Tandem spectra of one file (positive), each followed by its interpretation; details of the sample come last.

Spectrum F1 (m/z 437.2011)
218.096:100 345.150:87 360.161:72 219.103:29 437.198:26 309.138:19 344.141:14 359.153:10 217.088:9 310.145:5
Ion C32H25N2+, likely [M+H]+ of C32H24N2; structure open. Likely class: Naphthalenes. Confidence 1.00. Observed at 4804 s.
Possible structures for C32H24N2 [M+H]+ (probability): 4-N-naphthalen-1-yl-1-N,4-N-diphenylnaphthalene-1,4-diamine, c1ccc(Nc2ccc(N(c3ccccc3)c3cccc4ccccc34)c3ccccc23)cc1: 0.30; something else: 0.70
Peaks: m/z 218.096 C16H12N+; m/z 219.103 C16H13N+•; m/z 309.138 C22H17N2+; m/z 344.141 C26H18N+ (C6H7N lost); m/z 345.150 C26H19N+•; m/z 359.153 C26H19N2+ (C6H6 lost); m/z 360.161 C26H20N2+•; m/z 437.198 C32H25N2+ precursor

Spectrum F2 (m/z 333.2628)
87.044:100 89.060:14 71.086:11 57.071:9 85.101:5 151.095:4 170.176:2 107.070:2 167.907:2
Ion C18H37O5+, likely [M+H]+ of C18H36O5; structure open. Confidence 0.98. Observed at 4662 s.
Peaks: m/z 57.071 C4H9+; m/z 71.086 C5H11+; m/z 85.101 C6H13+; m/z 87.044 C4H7O2+

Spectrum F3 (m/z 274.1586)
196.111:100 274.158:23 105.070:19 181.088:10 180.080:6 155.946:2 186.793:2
Ion C20H20N+, likely [M+H]+ of C20H19N; structure open. Confidence 0.97. Observed at 4671 s.
Possible structures for C20H19N [M+H]+ (probability): N-phenyl-2-(1-phenylethyl)aniline, CC(c1ccccc1)c1ccccc1Nc1ccccc1: 0.43; CC(c1ccccc1)c1cccc(-c2ccccc2)c1N (in silico): 0.08; something else: 0.49
Peaks: m/z 105.070 C8H9+; m/z 180.080 C13H10N+ (C7H10 lost); m/z 181.088 C13H11N+•; m/z 196.111 C14H14N+ (C6H6 lost); m/z 274.158 C20H20N+ precursor

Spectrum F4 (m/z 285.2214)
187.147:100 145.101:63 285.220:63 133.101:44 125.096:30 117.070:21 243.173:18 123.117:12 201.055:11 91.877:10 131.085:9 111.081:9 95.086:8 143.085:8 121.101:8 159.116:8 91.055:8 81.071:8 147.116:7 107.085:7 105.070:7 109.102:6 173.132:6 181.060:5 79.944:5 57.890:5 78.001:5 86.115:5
The ion is C20H29O+. Likely class: Prenol lipids. Confidence 1.00. Observed at 4755 s.
Peaks: m/z 81.071 C6H9+; m/z 91.055 C7H7+; m/z 95.086 C7H11+; m/z 105.070 C8H9+; m/z 107.085 C8H11+; m/z 109.102 C8H13+; m/z 111.081 C7H11O+; m/z 117.070 C9H9+; m/z 121.101 C9H13+; m/z 123.117 C9H15+; m/z 125.096 C8H13O+; m/z 131.085 C10H11+; m/z 133.101 C10H13+; m/z 143.085 C11H11+; m/z 145.101 C11H13+; m/z 147.116 C11H15+; m/z 159.116 C12H15+; m/z 173.132 C13H17+; m/z 187.147 C14H19+ (C6H10O lost); m/z 243.173 C17H23O+ (C3H6 lost); m/z 285.220 C20H29O+ precursor

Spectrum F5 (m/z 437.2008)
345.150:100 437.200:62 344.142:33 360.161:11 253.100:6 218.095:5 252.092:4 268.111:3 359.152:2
Ion C32H25N2+, likely [M+H]+ of C32H24N2; structure open. Likely class: Naphthalenes. Confidence 0.98. Observed at 4773 s.
Possible structures for C32H24N2 [M+H]+ (probability): 4-(4-anilinonaphthalen-1-yl)-N-phenylnaphthalen-1-amine, c1ccc(Nc2ccc(-c3ccc(Nc4ccccc4)c4ccccc34)c3ccccc23)cc1: 0.13; 6-(6-anilinonaphthalen-2-yl)-N-phenylnaphthalen-2-amine, c1ccc(Nc2ccc3cc(-c4ccc5cc(Nc6ccccc6)ccc5c4)ccc3c2)cc1: 0.08; 1-(2-anilinonaphthalen-1-yl)-N-phenylnaphthalen-2-amine, c1ccc(Nc2ccc3ccccc3c2-c2c(Nc3ccccc3)ccc3ccccc23)cc1: 0.05; something else: 0.74
Peaks: m/z 218.095 C16H12N+; m/z 253.100 C20H13+; m/z 344.142 C26H18N+ (C6H7N lost); m/z 345.150 C26H19N+•; m/z 360.161 C26H20N2+•; m/z 437.200 C32H25N2+ precursor

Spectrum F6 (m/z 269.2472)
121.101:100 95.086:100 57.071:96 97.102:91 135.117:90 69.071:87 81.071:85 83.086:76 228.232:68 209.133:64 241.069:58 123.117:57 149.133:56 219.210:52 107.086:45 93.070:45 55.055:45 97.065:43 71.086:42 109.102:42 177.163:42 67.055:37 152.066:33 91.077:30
The ion is C17H33O2+. Likely class: Fatty Acyls. Confidence 1.00. Observed at 4686 s.
Possible structures for C17H34O3 [M+H-H2O]+ (probability): methyl 7-hydroxyhexadecanoate, CCCCCCCCCC(O)CCCCCC(=O)OC: 0.07; methyl 10-hydroxyhexadecanoate, CCCCCCC(O)CCCCCCCCC(=O)OC: 0.07; methyl 8-hydroxyhexadecanoate, CCCCCCCCC(O)CCCCCCC(=O)OC: 0.06; methyl 6-hydroxyhexadecanoate, CCCCCCCCCCC(O)CCCCC(=O)OC: 0.05; methyl 9-hydroxyhexadecanoate, CCCCCCCC(O)CCCCCCCC(=O)OC: 0.03; something else: 0.72
Peaks: m/z 67.055 C5H7+; m/z 69.071 C5H9+; m/z 71.086 C5H11+; m/z 81.071 C6H9+; m/z 83.086 C6H11+; m/z 93.070 C7H9+; m/z 95.086 C7H11+; m/z 97.065 C6H9O+; m/z 97.102 C7H13+; m/z 107.086 C8H11+; m/z 109.102 C8H13+; m/z 121.101 C9H13+; m/z 123.117 C9H15+; m/z 135.117 C10H15+; m/z 219.210 C16H27+ (CH6O2 lost)

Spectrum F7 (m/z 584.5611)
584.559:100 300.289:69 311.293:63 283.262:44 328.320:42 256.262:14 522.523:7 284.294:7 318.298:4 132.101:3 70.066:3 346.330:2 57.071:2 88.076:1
Ion formula probably C36H74NO4+. Confidence 0.73. Observed at 4699 s.
Peaks: m/z 70.066 C4H8N+; m/z 132.101 C6H14NO2+; m/z 256.262 C16H34NO+; m/z 283.262 C18H35O2+; m/z 284.294 C18H38NO+; m/z 300.289 C18H38NO2+; m/z 311.293 C20H39O2+; m/z 318.298 C18H40NO3+; m/z 328.320 C20H42NO2+; m/z 522.523 C34H68NO2+ (C2H6O2 lost); m/z 584.559 C36H74NO4+ precursor

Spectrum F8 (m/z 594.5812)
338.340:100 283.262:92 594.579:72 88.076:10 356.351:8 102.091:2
The ion is C38H76NO3+. Confidence 0.98. Observed at 4780 s.
Peaks: m/z 88.076 C4H10NO+; m/z 283.262 C18H35O2+; m/z 338.340 C22H44NO+; m/z 356.351 C22H46NO2+; m/z 594.579 C38H76NO3+ precursor

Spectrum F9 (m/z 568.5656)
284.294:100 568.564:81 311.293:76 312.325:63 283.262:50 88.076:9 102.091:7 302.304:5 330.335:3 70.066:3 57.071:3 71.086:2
The ion is C36H74NO3+. Likely class: Fatty Acyls. Confidence 0.99. Observed at 4764 s.
Peaks: m/z 283.262 C18H35O2+; m/z 284.294 C18H38NO+; m/z 302.304 C18H40NO2+; m/z 311.293 C20H39O2+; m/z 312.325 C20H42NO+; m/z 568.564 C36H74NO3+ precursor

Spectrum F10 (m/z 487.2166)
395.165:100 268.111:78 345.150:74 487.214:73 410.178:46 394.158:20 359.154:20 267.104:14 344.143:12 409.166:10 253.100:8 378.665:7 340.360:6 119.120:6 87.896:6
Ion C36H27N2+, likely [M+H]+ of C36H26N2; structure open. Likely class: Naphthalenes. Confidence 0.97. Observed at 4813 s.
Peaks: m/z 253.100 C20H13+; m/z 267.104 C20H13N+•; m/z 268.111 C20H14N+; m/z 344.143 C26H18N+; m/z 345.150 C26H19N+•; m/z 359.154 C26H19N2+; m/z 394.158 C30H20N+ (C6H7N lost); m/z 395.165 C30H21N+•; m/z 410.178 C30H22N2+•; m/z 487.214 C36H27N2+ precursor

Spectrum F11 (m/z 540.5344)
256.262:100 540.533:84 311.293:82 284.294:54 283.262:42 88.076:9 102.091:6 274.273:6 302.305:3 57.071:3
The ion is C34H70NO3+. Confidence 0.99. Observed at 4709 s.
Peaks: m/z 88.076 C4H10NO+; m/z 102.091 C5H12NO+; m/z 256.262 C16H34NO+; m/z 274.273 C16H36NO2+; m/z 283.262 C18H35O2+; m/z 284.294 C18H38NO+; m/z 311.293 C20H39O2+; m/z 540.533 C34H70NO3+ precursor

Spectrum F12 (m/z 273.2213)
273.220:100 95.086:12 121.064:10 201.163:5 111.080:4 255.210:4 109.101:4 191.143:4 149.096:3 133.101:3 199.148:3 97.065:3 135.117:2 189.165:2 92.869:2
Ion C19H29O+, likely [M+H]+ of C19H28O; structure open. Confidence 0.83. Observed at 4747 s.
Possible structures for C19H28O [M+H]+ (probability): C=C1CCCC2(C)CCC34C(C)C(=O)CC3(C)CCC124: 0.10; CC1=C2CC3CCC(C4CCCC4)C2(CC1=O)C3(C)C: 0.07; C=CC1(C)C=C2CCC3C(C)C(=O)CCC3(C)C2CC1: 0.05; CC12CCC=CC1=CCC1C2CCC2(C)C(O)CCC12: 0.04; something else: 0.74
Peaks: m/z 95.086 C7H11+; m/z 97.065 C6H9O+; m/z 109.101 C8H13+; m/z 111.080 C7H11O+; m/z 121.064 C8H9O+; m/z 133.101 C10H13+; m/z 135.117 C10H15+; m/z 149.096 C10H13O+; m/z 189.165 C14H21+ (C5H8O lost); m/z 191.143 C13H19O+ (C6H10 lost); m/z 199.148 C15H19+ (C4H10O lost); m/z 201.163 C15H21+ (C4H8O lost); m/z 255.210 C19H27+ (H2O lost); m/z 273.220 C19H29O+ precursor

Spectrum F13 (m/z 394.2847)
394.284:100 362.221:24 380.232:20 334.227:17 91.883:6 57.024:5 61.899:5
Unknown. Observed at 4775 s.

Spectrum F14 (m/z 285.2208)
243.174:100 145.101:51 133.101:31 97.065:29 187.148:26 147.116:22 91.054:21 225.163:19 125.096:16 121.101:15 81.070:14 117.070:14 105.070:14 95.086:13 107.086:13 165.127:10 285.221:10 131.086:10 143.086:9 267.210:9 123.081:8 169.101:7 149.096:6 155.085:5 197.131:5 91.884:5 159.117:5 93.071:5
The ion is C20H29O+. Likely class: Prenol lipids. Confidence 0.99. Observed at 4712 s.
Peaks: m/z 81.070 C6H9+; m/z 91.054 C7H7+; m/z 93.071 C7H9+; m/z 95.086 C7H11+; m/z 97.065 C6H9O+; m/z 105.070 C8H9+; m/z 107.086 C8H11+; m/z 117.070 C9H9+; m/z 121.101 C9H13+; m/z 123.081 C8H11O+; m/z 125.096 C8H13O+; m/z 131.086 C10H11+; m/z 133.101 C10H13+; m/z 143.086 C11H11+; m/z 145.101 C11H13+; m/z 147.116 C11H15+; m/z 149.096 C10H13O+; m/z 155.085 C12H11+; m/z 159.117 C12H15+; m/z 165.127 C11H17O+; m/z 169.101 C13H13+; m/z 187.148 C14H19+ (C6H10O lost); m/z 197.131 C15H17+ (C5H12O lost); m/z 225.163 C17H21+ (C3H8O lost); m/z 243.174 C17H23O+ (C3H6 lost); m/z 267.210 C20H27+ (H2O lost); m/z 285.221 C20H29O+ precursor

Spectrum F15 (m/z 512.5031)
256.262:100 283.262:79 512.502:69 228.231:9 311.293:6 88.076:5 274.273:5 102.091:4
The ion is C32H66NO3+. Confidence 0.99. Observed at 4654 s.
Peaks: m/z 88.076 C4H10NO+; m/z 102.091 C5H12NO+; m/z 228.231 C14H30NO+; m/z 256.262 C16H34NO+; m/z 274.273 C16H36NO2+; m/z 283.262 C18H35O2+; m/z 311.293 C20H39O2+; m/z 512.502 C32H66NO3+ precursor

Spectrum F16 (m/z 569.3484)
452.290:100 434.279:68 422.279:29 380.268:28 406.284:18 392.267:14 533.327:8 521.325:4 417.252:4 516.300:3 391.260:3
No annotation. Observed at 4726 s.

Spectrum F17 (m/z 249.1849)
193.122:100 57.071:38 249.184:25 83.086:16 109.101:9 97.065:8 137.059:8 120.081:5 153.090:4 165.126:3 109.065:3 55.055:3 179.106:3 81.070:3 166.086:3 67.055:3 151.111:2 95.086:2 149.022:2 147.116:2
Ion C16H25O2+, likely [M+H]+ of C16H24O2; structure open. Confidence 0.93. Observed at 4696 s.
Peaks: m/z 57.071 C4H9+; m/z 83.086 C6H11+; m/z 97.065 C6H9O+; m/z 109.101 C8H13+; m/z 137.059 C8H9O2+; m/z 153.090 C9H13O2+ (C7H12 lost); m/z 193.122 C12H17O2+ (C4H8 lost); m/z 249.184 C16H25O2+ precursor

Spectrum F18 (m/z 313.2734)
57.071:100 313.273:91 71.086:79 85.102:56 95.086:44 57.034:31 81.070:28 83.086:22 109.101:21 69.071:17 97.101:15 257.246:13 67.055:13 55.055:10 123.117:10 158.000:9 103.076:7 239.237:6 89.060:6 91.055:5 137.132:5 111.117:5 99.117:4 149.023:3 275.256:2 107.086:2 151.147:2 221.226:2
The ion is C19H37O3+. Likely class: Glycerolipids. Confidence 1.00. Observed at 4743 s.
Peaks: m/z 55.055 C4H7+; m/z 57.034 C3H5O+; m/z 57.071 C4H9+; m/z 67.055 C5H7+; m/z 69.071 C5H9+; m/z 71.086 C5H11+; m/z 81.070 C6H9+; m/z 83.086 C6H11+; m/z 85.102 C6H13+; m/z 91.055 C7H7+; m/z 95.086 C7H11+; m/z 97.101 C7H13+; m/z 103.076 C5H11O2+; m/z 109.101 C8H13+; m/z 111.117 C8H15+; m/z 123.117 C9H15+; m/z 137.132 C10H17+; m/z 239.237 C16H31O+ (C3H6O2 lost); m/z 257.246 C16H33O2+ (C3H4O lost); m/z 313.273 C19H37O3+ precursor

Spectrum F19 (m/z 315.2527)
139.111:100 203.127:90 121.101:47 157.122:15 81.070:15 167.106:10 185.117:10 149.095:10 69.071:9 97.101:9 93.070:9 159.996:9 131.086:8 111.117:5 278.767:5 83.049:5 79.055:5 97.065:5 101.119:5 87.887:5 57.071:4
Neutral formula C18H34O4 ([M+H]+); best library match Dibutyl sebacate, SMILES CCCCOC(=O)CCCCCCCCC(=O)OCCCC. Class: Fatty Acyls. Observed at 4759 s.
Peaks: m/z 69.071 C5H9+; m/z 79.055 C6H7+; m/z 81.070 C6H9+; m/z 83.049 C5H7O+; m/z 93.070 C7H9+; m/z 97.065 C6H9O+; m/z 97.101 C7H13+; m/z 111.117 C8H15+; m/z 121.101 C9H13+; m/z 131.086 C10H11+; m/z 139.111 C9H15O+; m/z 149.095 C10H13O+; m/z 157.122 C9H17O2+ (*CCCCC(=O)OCCCC); m/z 167.106 C10H15O2+; m/z 185.117 C10H17O3+; m/z 203.127 C10H19O4+

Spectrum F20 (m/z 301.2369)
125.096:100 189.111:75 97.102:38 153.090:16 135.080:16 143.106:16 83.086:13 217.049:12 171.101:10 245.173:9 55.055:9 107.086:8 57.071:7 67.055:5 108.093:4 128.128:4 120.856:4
Ion C17H33O4+, likely [M+H]+ of C17H32O4; structure open. Likely class: Fatty Acyls. Confidence 0.98. Observed at 4714 s.
Possible structures for C17H32O4 [M+H]+ (probability): Dibutyl nonanedioate, CCCCOC(=O)CCCCCCCC(=O)OCCCC: 0.09; bis(2-methylpropyl) nonanedioate, CC(C)COC(=O)CCCCCCCC(=O)OCC(C)C: 0.04; something else: 0.87
Peaks: m/z 55.055 C4H7+; m/z 57.071 C4H9+; m/z 67.055 C5H7+; m/z 83.086 C6H11+; m/z 97.102 C7H13+; m/z 107.086 C8H11+; m/z 125.096 C8H13O+; m/z 135.080 C9H11O+; m/z 143.106 C8H15O2+; m/z 153.090 C9H13O2+; m/z 171.101 C9H15O3+; m/z 189.111 C9H17O4+; m/z 245.173 C13H25O4+ (C4H8 lost)

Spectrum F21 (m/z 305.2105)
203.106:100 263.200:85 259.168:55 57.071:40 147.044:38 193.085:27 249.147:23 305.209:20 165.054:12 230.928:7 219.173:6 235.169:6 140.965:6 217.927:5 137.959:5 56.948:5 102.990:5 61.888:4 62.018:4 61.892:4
Ion C19H29O3+, likely [M+H]+ of C19H28O3; structure open. Likely class: Cinnamic acids and derivatives. Confidence 0.97. Observed at 4656 s.
Possible structures for C19H28O3 [M+H]+ (probability): ethyl (E)-3-(3,5-ditert-butyl-4-hydroxyphenyl)prop-2-enoate, CCOC(=O)C=Cc1cc(C(C)(C)C)c(O)c(C(C)(C)C)c1: 0.28; something else: 0.72
Peaks: m/z 57.071 C4H9+; m/z 147.044 C9H7O2+; m/z 165.054 C9H9O3+; m/z 193.085 C11H13O3+; m/z 203.106 C13H15O2+; m/z 219.173 C15H23O+ (C4H6O2 lost); m/z 235.169 C15H23O2+ (C4H6O lost); m/z 249.147 C15H21O3+ (C4H8 lost); m/z 259.168 C17H23O2+ (C2H6O lost); m/z 263.200 C17H27O2+ (C2H2O lost); m/z 305.209 C19H29O3+ precursor

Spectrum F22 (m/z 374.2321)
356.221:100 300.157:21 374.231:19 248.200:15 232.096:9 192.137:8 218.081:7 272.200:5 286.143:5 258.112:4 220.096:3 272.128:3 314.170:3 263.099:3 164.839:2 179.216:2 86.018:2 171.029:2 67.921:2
Ion C22H32NO4+, likely [M+H]+ of C22H31NO4; structure open. Confidence 0.98. Observed at 4685 s.
Peaks: m/z 192.137 C12H18NO+; m/z 218.081 C12H12NO3+; m/z 232.096 C13H14NO3+; m/z 248.200 C16H26NO+; m/z 258.112 C15H16NO3+; m/z 272.200 C18H26NO+; m/z 286.143 C17H20NO3+ (C5H12O lost); m/z 300.157 C18H22NO3+ (C4H10O lost); m/z 356.221 C22H30NO3+ (H2O lost); m/z 374.231 C22H32NO4+ precursor

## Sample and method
Organism: Streptomyces coelicolor
Acquired on: Diones UltiMate 3000
Preparation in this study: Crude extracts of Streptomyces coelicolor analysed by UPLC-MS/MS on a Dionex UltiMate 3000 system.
Project: Streptomyces data August 2019
Tags: Streptomyces
Accession: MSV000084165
